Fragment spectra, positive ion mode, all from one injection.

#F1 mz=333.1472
81.0699 [24]
95.0490 [17]
95.0853 [27]
107.0854 [20]
109.1014 [16]
119.0857 [20]
121.1016 [15]
135.0801 [27]
145.1011 [18]
157.1013 [20]
159.1167 [16]
173.1324 [16]
175.1484 [18]
227.1796 [28]
241.1007 [22]
251.1789 [53]
258.1252 [18]
259.1113 [209] = C19H15O+ (loss of C3H6O2)
267.1169 [18]
269.1244 [20]
269.1899 [66]
276.1349 [54]
277.1221 [878] = C19H17O2+ (loss of C3H4O)
279.1159 [115] = C22H15+ (loss of 3 H2O)
282.1281 [15]
285.1272 [245] = C21H17O+ (loss of CH4O2)
287.1339 [24]
287.2003 [173]
291.1186 [55]
297.0936 [28]
297.1273 [851] = C22H17O+ (loss of 2 H2O)
297.1818 [36]
303.1377 [119] = C21H19O2+ (loss of CH2O)
315.1377 [999] = C22H19O2+ (loss of H2O)
315.1950 [39]
333.1508 [96] = C22H21O3+ (precursor)
Call: Tentative composition C22H21O3+. (p = 0.60). It comes off at 4.7 min.

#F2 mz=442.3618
72.0808 [12]
81.0698 [14]
95.0853 [28]
99.0443 [14]
109.0645 [57] = C7H9O+
112.1123 [10]
133.1012 [10]
135.1171 [10]
147.1170 [10]
157.1010 [12]
161.1318 [13]
171.1167 [14]
173.1324 [10]
182.1176 [13]
186.1122 [29]
187.1484 [12]
200.1276 [45] = C10H18NO3+
215.1791 [25]
226.2162 [946] = C14H28NO+
240.2314 [54] = C15H30NO+
251.1795 [10]
253.1948 [113]
257.1855 [31]
271.2041 [29]
274.2129 [10]
297.2898 [48] = C18H37N2O+ (loss of C6H11NO3)
311.3031 [51]
328.3298 [13]
424.3506 [37]
425.2708 [11]
425.3365 [32]
442.3631 [999] = C24H48N3O4+ (precursor)
Call: Tentative composition C24H48N3O4+. (p = 0.66). It comes off at 4.9 min.

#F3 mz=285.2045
57.0702 [42] = C4H9+
67.0543 [156] = C5H7+
69.0700 [54] = C5H9+
79.0543 [74] = C6H7+
81.0699 [174] = C6H9+
83.0854 [70] = C6H11+
93.0698 [304] = C7H9+ (loss of C9H20O4)
95.0855 [136] = C7H11+ (loss of C9H18O4)
107.0852 [247] = C8H11+ (loss of C8H18O4)
109.1011 [133] = C8H13+ (loss of C8H16O4)
111.0800 [49] = C7H11O+ (loss of C9H18O3)
115.0365 [51]
119.0851 [134] = C9H11+ (loss of C7H18O4)
121.1010 [460] = C9H13+ (loss of C7H16O4)
123.1164 [50] = C9H15+ (loss of C7H14O4)
131.0021 [40]
133.1013 [192] = C10H13+ (loss of C6H16O4)
135.0805 [49] = C9H11O+ (loss of C7H18O3)
135.1167 [256] = C10H15+ (loss of C6H14O4)
137.0962 [134] = C9H13O+ (loss of C7H16O3)
145.1011 [57] = C11H13+ (loss of C5H16O4)
147.1167 [221] = C11H15+ (loss of C5H14O4)
149.0118 [72]
149.0964 [53] = C10H13O+ (loss of C6H16O3)
149.1327 [46] = C11H17+ (loss of C5H12O4)
151.1115 [132] = C10H15O+ (loss of C6H14O3)
153.0907 [50] = C9H13O2+ (loss of C7H16O2)
159.1181 [51]
203.1785 [75] = C15H23+ (loss of CH6O4)
207.1382 [51] = C13H19O2+ (loss of C3H10O2)
213.1640 [261] = C16H21+ (loss of H8O4)
220.9980 [59]
221.0428 [65]
231.1737 [75] = C16H23O+ (loss of 3 H2O)
245.0787 [45]
249.1844 [999] = C16H25O2+ (loss of 2 H2O)
Call: Ion formula C16H29O4+; adduct and structure open. (p = 1.00). It comes off at 5.0 min.

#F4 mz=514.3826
70.0652 [15]
98.0599 [24]
182.1174 [14]
200.1277 [79] = C10H18NO3+
210.1848 [10]
238.2162 [999] = C15H28NO+
243.1700 [86] = C12H23N2O3+
257.1857 [45] = C13H25N2O3+
274.2127 [26]
298.2371 [478] = C17H32NO3+
309.2893 [50] = C19H37N2O+
369.3110 [33]
436.3531 [33]
437.3370 [41] = C25H45N2O4+ (loss of C2H7NO2)
454.3631 [870] = C25H48N3O4+ (loss of C2H4O2)
496.3714 [14]
497.3568 [13]
514.3842 [639] = C27H52N3O6+ (precursor)
Call: Likely formula C27H51N3O6 ([M+H]+, ion C27H52N3O6+). (p = 0.92). It comes off at 5.0 min.

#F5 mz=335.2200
81.0698 [112] = C6H9+
83.0854 [149] = C6H11+
95.0854 [178] = C7H11+
97.1010 [129] = C7H13+
105.0698 [95] = C8H9+
109.1012 [93] = C8H13+
111.0803 [86] = C7H11O+
115.0753 [80] = C6H11O2+
119.0854 [175] = C9H11+
121.1012 [100] = C9H13+
133.1010 [182] = C10H13+
135.1167 [147] = C10H15+
139.1115 [80] = C9H15O+ (loss of C11H16O3)
145.1010 [213] = C11H13+ (loss of C9H18O4)
147.1168 [329] = C11H15+ (loss of C9H16O4)
149.1323 [149] = C11H17+ (loss of C9H14O4)
159.1168 [254] = C12H15+ (loss of C8H16O4)
161.1323 [134] = C12H17+ (loss of C8H14O4)
171.1167 [105] = C13H15+ (loss of C7H16O4)
173.1324 [386] = C13H17+ (loss of C7H14O4)
175.1478 [135] = C13H19+ (loss of C7H12O4)
187.1478 [96] = C14H19+ (loss of C6H12O4)
193.1221 [187] = C12H17O2+ (loss of C8H14O2)
207.1372 [100] = C13H19O2+ (loss of C7H12O2)
211.1479 [85]
213.1633 [101] = C16H21+ (loss of C4H10O4)
215.1429 [95] = C15H19O+ (loss of C5H12O3)
227.1792 [118] = C17H23+ (loss of C3H8O4)
243.2106 [150] = C18H27+ (loss of C2H4O4)
253.1947 [565] = C19H25+ (loss of CH6O4)
271.2052 [999] = C19H27O+ (loss of CH2O2 + H2O)
281.1898 [165] = C20H25O+ (loss of 3 H2O)
289.1499 [121]
289.2158 [912] = C19H29O2+ (loss of CH2O2)
299.2000 [704] = C20H27O2+ (loss of 2 H2O)
317.2111 [110] = C20H29O3+ (loss of H2O)
Call: Likely formula C20H30O4 ([M+H]+, ion C20H31O4+). (p = 0.90). It comes off at 5.1 min.
Structure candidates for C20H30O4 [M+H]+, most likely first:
Agathic acid, C=C1CCC2C(C)(C(=O)O)CCCC2(C)C1CCC(C)=CC(=O)O 0.14
C=CC1(C)CC(O)C2(CCC3C(C)(C(=O)O)CCCC3(C)C2=O)C1 0.11
CC1(C(=O)O)CCCC2(C)C3CCC4CC3(CCC12)CC4C(=O)O 0.07
other 0.68

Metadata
Species: Equus quagga boehmi
MS platform: Q Exactive
Study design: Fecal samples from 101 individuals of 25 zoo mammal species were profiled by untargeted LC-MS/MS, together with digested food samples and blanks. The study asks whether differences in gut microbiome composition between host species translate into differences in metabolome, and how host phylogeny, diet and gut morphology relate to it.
Material: feces
Method: LC-MS/MS, Q Exactive, DDA
Extract: 50% methanol
Study: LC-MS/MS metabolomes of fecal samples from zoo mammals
